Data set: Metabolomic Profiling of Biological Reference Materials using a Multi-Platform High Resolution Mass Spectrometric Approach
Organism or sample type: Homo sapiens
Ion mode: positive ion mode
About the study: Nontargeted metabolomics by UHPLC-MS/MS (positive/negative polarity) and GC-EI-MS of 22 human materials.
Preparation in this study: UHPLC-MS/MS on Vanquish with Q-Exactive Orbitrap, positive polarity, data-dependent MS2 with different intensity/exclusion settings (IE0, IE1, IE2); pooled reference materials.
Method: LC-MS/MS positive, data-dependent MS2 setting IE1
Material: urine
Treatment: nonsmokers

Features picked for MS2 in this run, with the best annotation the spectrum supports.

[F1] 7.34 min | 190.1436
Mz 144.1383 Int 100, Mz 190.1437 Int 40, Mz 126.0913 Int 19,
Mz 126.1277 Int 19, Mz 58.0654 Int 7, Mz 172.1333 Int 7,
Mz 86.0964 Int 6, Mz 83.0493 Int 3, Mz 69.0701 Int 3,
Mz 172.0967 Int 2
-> Ion C9H20NO3+, likely [M+H]+ of C9H19NO3; structure open. Likely class: Carboxylic acids and derivatives.
Peak assignments: m/z 58.0654 C3H8N+; m/z 86.0964 C5H12N+; m/z 126.0913 C7H12NO+ (C2H8O2 lost); m/z 126.1277 C8H16N+ (CH2O2 + H2O lost); m/z 144.1383 C8H18NO+ (CH2O2 lost); m/z 172.1333 C9H18NO2+ (H2O lost); m/z 190.1437 C9H20NO3+ precursor
Candidates for C9H19NO3 [M+H]+, with the chance of each: 2-(2-hydroxypropylamino)-3-methylpentanoic acid, CCC(C)C(NCC(C)O)C(=O)O: 0.19; 2-(2-hydroxypropylamino)hexanoic acid, CCCCC(NCC(C)O)C(=O)O: 0.13; 2-(2-hydroxypropylamino)-4-methylpentanoic acid, CC(C)CC(NCC(C)O)C(=O)O: 0.04; other: 0.64

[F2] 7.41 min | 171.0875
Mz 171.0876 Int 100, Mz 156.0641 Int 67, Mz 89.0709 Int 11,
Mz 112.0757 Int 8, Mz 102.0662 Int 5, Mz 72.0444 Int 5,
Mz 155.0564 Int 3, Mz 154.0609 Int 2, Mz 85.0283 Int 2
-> The ion is C6H11N4O2+.
Peak assignments: m/z 72.0444 C3H6NO+ (C3H5N3O lost); m/z 89.0709 C3H9N2O+ (C3H2N2O lost); m/z 102.0662 C3H8N3O+ (C3H3NO lost); m/z 155.0564 C5H7N4O2+ (CH4 lost); m/z 156.0641 C5H8N4O2+•; m/z 171.0876 C6H11N4O2+ precursor

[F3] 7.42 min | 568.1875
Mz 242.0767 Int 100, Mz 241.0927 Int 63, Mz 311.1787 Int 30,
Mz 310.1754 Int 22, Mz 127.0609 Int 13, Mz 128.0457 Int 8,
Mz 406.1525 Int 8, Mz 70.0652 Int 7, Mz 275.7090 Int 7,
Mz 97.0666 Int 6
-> Unknown.
